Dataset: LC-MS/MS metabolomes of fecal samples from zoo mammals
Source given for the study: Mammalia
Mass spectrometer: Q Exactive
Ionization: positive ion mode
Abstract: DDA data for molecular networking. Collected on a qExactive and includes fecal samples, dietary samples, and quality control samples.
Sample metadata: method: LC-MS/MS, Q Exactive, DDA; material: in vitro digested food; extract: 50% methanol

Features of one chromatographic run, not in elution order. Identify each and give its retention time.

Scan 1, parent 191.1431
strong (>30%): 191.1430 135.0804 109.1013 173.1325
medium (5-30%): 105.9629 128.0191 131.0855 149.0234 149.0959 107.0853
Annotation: The ion is C13H19O+. Elutes at 4.6 min.
Peak assignments: 191.1430: C13H19O+ precursor; 173.1325: C13H17+ loss of H2O; 149.0959: C10H13O+ loss of C3H6; 135.0804: C9H11O+ loss of C4H8; 131.0855: C10H11+ loss of C3H8O; 109.1013: C8H13+ loss of C5H6O; 107.0853: C8H11+ loss of C5H8O

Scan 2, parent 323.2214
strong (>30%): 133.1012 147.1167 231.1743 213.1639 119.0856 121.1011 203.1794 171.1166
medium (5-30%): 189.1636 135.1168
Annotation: The ion is C19H31O4+. Elutes at 4.9 min.
Peak assignments: 231.1743: C16H23O+ loss of C3H8O3; 213.1639: C16H21+; 203.1794: C15H23+; 189.1636: C14H21+; 171.1166: C13H15+; 147.1167: C11H15+; 135.1168: C10H15+; 133.1012: C10H13+; 121.1011: C9H13+; 119.0856: C9H11+

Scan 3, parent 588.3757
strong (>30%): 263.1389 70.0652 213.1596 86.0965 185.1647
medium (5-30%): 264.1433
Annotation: The ion is C31H50N5O6+. Class: Polypeptides. Elutes at 4.1 min.
Peak assignments: 263.1389: C14H19N2O3+; 213.1596: C11H21N2O2+; 185.1647: C10H21N2O+; 86.0965: C5H12N+; 70.0652: C4H8N+

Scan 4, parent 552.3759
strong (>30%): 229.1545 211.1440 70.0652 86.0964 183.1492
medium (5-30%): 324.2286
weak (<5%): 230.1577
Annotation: Likely formula C28H49N5O6 ([M+H]+, ion C28H50N5O6+). Class: Carboxylic acids and derivatives. Elutes at 3.9 min.
Chance of each structure for C28H49N5O6 [M+H]+: 0.33 CC(C)CC(N)C(=O)N1CCCC1C(=O)NC(CC(C)C)C(=O)N1CCCC1C(=O)NC(CC(C)C)C(=O)O; 0.10 CCC(C)C(N)C(=O)N1CCCC1C(=O)NC(C(=O)N1CCCC1C(=O)NC(C(=O)O)C(C)CC)C(C)CC (in silico); 0.57 something else
Peak assignments: 324.2286: C17H30N3O3+; 229.1545: C11H21N2O3+; 211.1440: C11H19N2O2+; 183.1492: C10H19N2O+; 86.0964: C5H12N+; 70.0652: C4H8N+

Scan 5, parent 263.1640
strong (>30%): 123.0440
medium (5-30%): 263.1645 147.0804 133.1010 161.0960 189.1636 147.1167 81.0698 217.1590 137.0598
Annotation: The ion is C16H23O3+. Elutes at 5.3 min.
Peak assignments: 263.1645: C16H23O3+ precursor; 217.1590: C15H21O+ loss of CH2O2; 189.1636: C14H21+ loss of C2H2O3; 161.0960: C11H13O+; 147.1167: C11H15+; 147.0804: C10H11O+; 137.0598: C8H9O2+; 133.1010: C10H13+; 123.0440: C7H7O2+; 81.0698: C6H9+

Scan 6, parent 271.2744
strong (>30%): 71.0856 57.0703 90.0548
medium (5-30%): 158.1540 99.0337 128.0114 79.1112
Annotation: Likely formula C16H34N2O ([M+H]+, ion C16H35N2O+). Elutes at 8.9 min.
Chance of each structure for C16H34N2O [M+H]+: 0.39 N,N-dioctylnitrous amide, CCCCCCCCN(CCCCCCCC)N=O; 0.11 N,N-bis(2-ethylhexyl)nitrous amide, CCCCC(CC)CN(CC(CC)CCCC)N=O; 0.50 something else
Peak assignments: 158.1540: C9H20NO+; 71.0856: C5H11+; 57.0703: C4H9+

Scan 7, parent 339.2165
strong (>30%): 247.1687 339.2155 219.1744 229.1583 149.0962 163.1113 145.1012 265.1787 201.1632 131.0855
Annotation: The ion is C19H31O5+. Elutes at 4.7 min.
Peak assignments: 339.2155: C19H31O5+ precursor; 265.1787: C16H25O3+ loss of C3H6O2; 247.1687: C16H23O2+ loss of C3H8O3; 229.1583: C16H21O+; 219.1744: C15H23O+; 201.1632: C15H21+; 163.1113: C11H15O+; 149.0962: C10H13O+; 145.1012: C11H13+; 131.0855: C10H11+

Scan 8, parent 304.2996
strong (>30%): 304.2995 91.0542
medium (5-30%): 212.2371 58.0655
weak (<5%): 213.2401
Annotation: The ion is C21H38N+. Elutes at 6.3 min.
Peak assignments: 304.2995: C21H38N+ precursor; 212.2371: C14H30N+ loss of C7H8; 91.0542: C7H7+; 58.0655: C3H8N+

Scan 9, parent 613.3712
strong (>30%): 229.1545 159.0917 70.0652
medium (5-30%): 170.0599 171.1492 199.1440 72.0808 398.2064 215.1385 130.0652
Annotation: Likely formula C32H48N6O6 ([M+H]+, ion C32H49N6O6+). Class: Polypeptides. Elutes at 4.0 min.
Chance of each structure for C32H48N6O6 [M+H]+: 0.07 CC(C)CC(NC(=O)C1CCCN1C(=O)C(Cc1c[nH]c2ccccc12)NC(=O)C(NC(=O)C(N)C(C)C)C(C)C)C(=O)O (in silico); 0.06 CCC(C)C(NC(=O)C1CCCN1C(=O)C(Cc1c[nH]c2ccccc12)NC(=O)C(NC(=O)C(N)C(C)C)C(C)C)C(=O)O (in silico); 0.87 something else
Peak assignments: 398.2064: C22H28N3O4+; 229.1545: C11H21N2O3+; 215.1385: C10H19N2O3+; 199.1440: C10H19N2O2+; 171.1492: C9H19N2O+; 170.0599: C11H8NO+; 159.0917: C10H11N2+; 130.0652: C9H8N+; 72.0808: C4H10N+; 70.0652: C4H8N+

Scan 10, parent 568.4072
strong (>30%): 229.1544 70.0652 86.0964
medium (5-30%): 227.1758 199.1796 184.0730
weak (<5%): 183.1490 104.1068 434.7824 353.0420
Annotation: Likely formula C29H53N5O6 ([M+H]+, ion C29H54N5O6+). Elutes at 4.2 min.
Peak assignments: 229.1544: C11H21N2O3+; 227.1758: C12H23N2O2+; 199.1796: C11H23N2O+; 184.0730: C9H12O4+•; 183.1490: C10H19N2O+; 86.0964: C5H12N+; 70.0652: C4H8N+

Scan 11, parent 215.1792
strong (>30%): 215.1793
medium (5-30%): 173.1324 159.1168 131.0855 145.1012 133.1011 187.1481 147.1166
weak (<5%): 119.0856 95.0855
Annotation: The ion is C16H23+. Elutes at 6.2 min.
Peak assignments: 215.1793: C16H23+ precursor; 187.1481: C14H19+ loss of C2H4; 173.1324: C13H17+ loss of C3H6; 159.1168: C12H15+ loss of C4H8; 147.1166: C11H15+ loss of C5H8; 145.1012: C11H13+ loss of C5H10; 133.1011: C10H13+ loss of C6H10; 131.0855: C10H11+ loss of C6H12; 119.0856: C9H11+ loss of C7H12; 95.0855: C7H11+

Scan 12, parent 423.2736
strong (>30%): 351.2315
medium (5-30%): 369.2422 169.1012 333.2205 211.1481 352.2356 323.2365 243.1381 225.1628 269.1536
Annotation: Likely formula C24H38O6 ([M+H]+, ion C24H39O6+). Elutes at 4.8 min.
Chance of each structure for C24H38O6 [M+H]+: 0.15 CC(CCC(=O)O)C1CCC2C3C(O)CC4CC(O)CCC4(C)C3C(=O)C(O)C12C; 0.06 CC(CCC(=O)O)C1CCC2C3C(=O)C(O)C4CC(O)CCC4(C)C3CC(O)C12C; 0.79 something else
Peak assignments: 369.2422: C24H33O3+ loss of 3 H2O; 351.2315: C24H31O2+ loss of H8O4; 333.2205: C24H29O+ loss of H10O5; 323.2365: C23H31O+; 225.1628: C17H21+; 211.1481: C16H19+; 169.1012: C13H13+

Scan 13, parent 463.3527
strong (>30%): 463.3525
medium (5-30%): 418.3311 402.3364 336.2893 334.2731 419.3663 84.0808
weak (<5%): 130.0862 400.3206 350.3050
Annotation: Ion formula probably C27H47N2O4+. Elutes at 6.0 min.
Peak assignments: 463.3525: C27H47N2O4+ precursor; 418.3311: C26H44NO3+ loss of CH3NO; 402.3364: C26H44NO2+ loss of CH3NO2; 400.3206: C26H42NO2+ loss of CH5NO2; 350.3050: C22H40NO2+; 336.2893: C21H38NO2+; 334.2731: C21H36NO2+; 130.0862: C6H12NO2+; 84.0808: C5H10N+

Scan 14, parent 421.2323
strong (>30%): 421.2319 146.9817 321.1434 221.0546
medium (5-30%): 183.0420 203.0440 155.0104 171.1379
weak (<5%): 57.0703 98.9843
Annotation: Tri(butoxyethyl)phosphate, C18H39O7P, [M+Na]+, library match (level 2). SMILES CCCCOCCOP(=O)(OCCOCCCC)OCCOCCCC. Elutes at 7.3 min.
Peak assignments: 421.2319: C18H39NaO7P+ precursor; 321.1434: C12H27NaO6P+; 221.0546: C6H15NaO5P+; 203.0440: C6H13NaO4P+; 146.9817: C2H5NaO4P+

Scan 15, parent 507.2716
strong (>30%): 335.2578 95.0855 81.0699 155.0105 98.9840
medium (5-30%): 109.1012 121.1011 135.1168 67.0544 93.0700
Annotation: Lipid LPG 18:3 (C24H43O9P, [M+H]+); chains and positions are not fixed. Elutes at 7.1 min.
Peak assignments: 335.2578: C21H35O3+; 155.0105: C3H8O5P+; 135.1168: C10H15+; 121.1011: C9H13+; 109.1012: C8H13+; 98.9840: H4O4P+; 95.0855: C7H11+; 93.0700: C7H9+; 81.0699: C6H9+; 67.0544: C5H7+

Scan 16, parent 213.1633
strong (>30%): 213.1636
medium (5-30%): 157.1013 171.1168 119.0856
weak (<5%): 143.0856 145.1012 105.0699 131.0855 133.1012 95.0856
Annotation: The ion is C16H21+. Elutes at 5.6 min.
Peak assignments: 213.1636: C16H21+ precursor; 171.1168: C13H15+ loss of C3H6; 157.1013: C12H13+ loss of C4H8; 145.1012: C11H13+ loss of C5H8; 143.0856: C11H11+ loss of C5H10; 133.1012: C10H13+ loss of C6H8; 131.0855: C10H11+ loss of C6H10; 119.0856: C9H11+ loss of C7H10; 105.0699: C8H9+; 95.0856: C7H11+

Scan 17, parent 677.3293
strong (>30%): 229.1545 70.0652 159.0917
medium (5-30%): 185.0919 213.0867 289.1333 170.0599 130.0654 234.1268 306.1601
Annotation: Likely formula C35H44N6O8 ([M+H]+, ion C35H45N6O8+). Elutes at 4.0 min.
Chance of each structure for C35H44N6O8 [M+H]+: 0.07 CC(C)CC(NC(=O)C1CCCN1C(=O)C(CC(=O)O)NC(=O)C(Cc1ccccc1)NC(=O)C(N)Cc1c[nH]c2ccccc12)C(=O)O (in silico); 0.06 CCC(C)C(NC(=O)C1CCCN1C(=O)C(CC(=O)O)NC(=O)C(Cc1ccccc1)NC(=O)C(N)Cc1c[nH]c2ccccc12)C(=O)O (in silico); 0.87 something else
Peak assignments: 306.1601: C19H20N3O+; 289.1333: C19H17N2O+; 234.1268: C17H16N+; 229.1545: C11H21N2O3+; 213.0867: C9H13N2O4+; 185.0919: C8H13N2O3+; 170.0599: C11H8NO+; 159.0917: C10H11N2+; 130.0654: C9H8N+; 70.0652: C4H8N+

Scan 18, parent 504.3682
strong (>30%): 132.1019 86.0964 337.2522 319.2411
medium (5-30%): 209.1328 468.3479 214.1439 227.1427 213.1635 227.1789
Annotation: The ion is C30H50NO5+. Elutes at 5.9 min.
Peak assignments: 468.3479: C30H46NO3+ loss of 2 H2O; 227.1789: C17H23+; 227.1427: C16H19O+; 214.1439: C11H20NO3+; 213.1635: C16H21+; 209.1328: C16H17+; 132.1019: C6H14NO2+; 86.0964: C5H12N+

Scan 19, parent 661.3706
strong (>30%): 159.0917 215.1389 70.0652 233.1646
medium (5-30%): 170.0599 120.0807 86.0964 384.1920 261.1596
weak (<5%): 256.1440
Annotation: Likely formula C36H48N6O6 ([M+H]+, ion C36H49N6O6+). Elutes at 4.2 min.
Peak assignments: 384.1920: C21H26N3O4+; 261.1596: C15H21N2O2+; 233.1646: C14H21N2O+; 215.1389: C10H19N2O3+; 170.0599: C11H8NO+; 159.0917: C10H11N2+; 120.0807: C8H10N+; 86.0964: C5H12N+; 70.0652: C4H8N+

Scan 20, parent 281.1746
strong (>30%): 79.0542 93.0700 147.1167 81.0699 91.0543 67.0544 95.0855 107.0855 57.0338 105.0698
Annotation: The ion is C16H25O4+. Elutes at 4.5 min.
Peak assignments: 147.1167: C11H15+; 107.0855: C8H11+; 105.0698: C8H9+; 95.0855: C7H11+; 93.0700: C7H9+; 91.0543: C7H7+; 81.0699: C6H9+; 79.0542: C6H7+; 67.0544: C5H7+; 57.0338: C3H5O+

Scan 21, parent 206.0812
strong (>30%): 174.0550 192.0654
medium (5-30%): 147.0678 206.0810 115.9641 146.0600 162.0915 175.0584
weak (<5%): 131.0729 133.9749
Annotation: Likely formula C11H11NO3 ([M+H]+, ion C11H12NO3+). Elutes at 4.9 min.
Peak assignments: 206.0810: C11H12NO3+ precursor; 192.0654: C10H10NO3+ loss of CH2; 174.0550: C10H8NO2+ loss of CH4O; 162.0915: C10H12NO+ loss of CO2; 147.0678: C9H9NO+•; 146.0600: C9H8NO+ loss of C2H4O2

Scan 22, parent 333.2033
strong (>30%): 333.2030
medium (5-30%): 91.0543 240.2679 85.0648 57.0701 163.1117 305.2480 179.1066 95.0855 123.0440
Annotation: The ion is C18H30NaO4+. Another ion of the same compound would help confirm this. Elutes at 6.9 min.
Peak assignments: 333.2030: C18H30NaO4+ precursor; 179.1066: C11H15O2+; 163.1117: C11H15O+; 123.0440: C7H7O2+; 95.0855: C7H11+; 91.0543: C7H7+; 85.0648: C5H9O+; 57.0701: C4H9+

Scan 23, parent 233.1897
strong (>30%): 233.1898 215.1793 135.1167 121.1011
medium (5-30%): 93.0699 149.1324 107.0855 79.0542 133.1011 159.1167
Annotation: The ion is C16H25O+. Elutes at 6.1 min.
Peak assignments: 233.1898: C16H25O+ precursor; 215.1793: C16H23+ loss of H2O; 159.1167: C12H15+ loss of C4H10O; 149.1324: C11H17+ loss of C5H8O; 135.1167: C10H15+ loss of C6H10O; 133.1011: C10H13+; 121.1011: C9H13+; 107.0855: C8H11+; 93.0699: C7H9+; 79.0542: C6H7+

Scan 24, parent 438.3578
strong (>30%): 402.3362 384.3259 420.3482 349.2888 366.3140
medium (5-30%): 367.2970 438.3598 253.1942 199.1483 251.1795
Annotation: Likely formula C26H47NO4 ([M+H]+, ion C26H48NO4+). Elutes at 4.4 min.
Chance of each structure for C26H47NO4 [M+H]+: 0.07 CC(CCC(O)CCN)C1CCC2C3C(O)CC4CC(O)CCC4(C)C3CC(O)C12C (in silico); 0.05 CC(N)C(O)CCC(C)C1CCC2C3C(O)CC4CC(O)CCC4(C)C3CC(O)C12C (in silico); 0.88 something else
Peak assignments: 438.3598: C26H48NO4+ precursor; 420.3482: C26H46NO3+ loss of H2O; 402.3362: C26H44NO2+ loss of 2 H2O; 384.3259: C26H42NO+ loss of 3 H2O; 349.2888: C26H37+ loss of H11NO4; 199.1483: C15H19+

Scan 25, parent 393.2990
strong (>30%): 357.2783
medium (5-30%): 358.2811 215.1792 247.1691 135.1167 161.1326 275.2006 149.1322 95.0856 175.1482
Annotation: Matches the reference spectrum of Deoxycholic acid. Formula C24H40O4, ion [M+H]+, structure CC(CCC(=O)O)C1CCC2C3CCC4CC(O)CCC4(C)C3CC(O)C12C. The spectrum does not separate it from CC(CCC(=O)O)C1CCC2C3CCC4C(O)C(O)CCC4(C)C3CCC12C. Elutes at 6.7 min.
Peak assignments: 357.2783: C24H37O2+ loss of 2 H2O; 275.2006: C18H27O2+; 247.1691: C16H23O2+; 215.1792: C16H23+; 175.1482: C13H19+; 161.1326: C12H17+; 149.1322: C11H17+; 135.1167: C10H15+; 95.0856: C7H11+

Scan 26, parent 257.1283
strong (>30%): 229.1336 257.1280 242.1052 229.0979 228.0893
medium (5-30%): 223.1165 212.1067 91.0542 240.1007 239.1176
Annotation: The ion is C15H17N2O2+. Elutes at 4.4 min.
Peak assignments: 257.1280: C15H17N2O2+ precursor; 242.1052: C14H14N2O2+•; 239.1176: C15H15N2O+ loss of H2O; 229.1336: C14H17N2O+ loss of CO; 229.0979: C13H13N2O2+ loss of C2H4; 228.0893: C13H12N2O2+•; 212.1067: C14H14NO+ loss of CH3NO; 91.0542: C7H7+

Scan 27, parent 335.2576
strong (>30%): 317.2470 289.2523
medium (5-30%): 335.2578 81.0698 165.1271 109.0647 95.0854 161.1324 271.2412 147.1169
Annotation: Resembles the [M+H-H2O]+ spectrum of Prostaglandin A1 (CCCCCC(O)C=CC1C=CC(=O)C1CCCCCCC(=O)O, m/z 319.2268); the precursor differs by +CH4. (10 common, 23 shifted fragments) That gives C21H35O3+. The link is tentative. Elutes at 6.3 min.
Peak assignments: 335.2578: C21H35O3+ precursor; 317.2470: C21H33O2+ loss of H2O; 289.2523: C20H33O+ loss of CH2O2; 271.2412: C20H31+ loss of CH2O2 + H2O; 161.1324: C12H17+; 147.1169: C11H15+; 109.0647: C7H9O+; 95.0854: C7H11+; 81.0698: C6H9+

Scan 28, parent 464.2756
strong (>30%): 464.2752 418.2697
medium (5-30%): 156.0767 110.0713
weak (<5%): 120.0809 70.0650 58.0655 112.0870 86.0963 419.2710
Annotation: Likely formula C24H37N3O6 ([M+H]+, ion C24H38N3O6+). Elutes at 4.0 min.
Peak assignments: 464.2752: C24H38N3O6+ precursor; 418.2697: C23H36N3O4+ loss of CH2O2; 156.0767: C6H10N3O2+; 120.0809: C8H10N+; 112.0870: C5H10N3+; 110.0713: C5H8N3+; 86.0963: C5H12N+; 70.0650: C4H8N+; 58.0655: C3H8N+
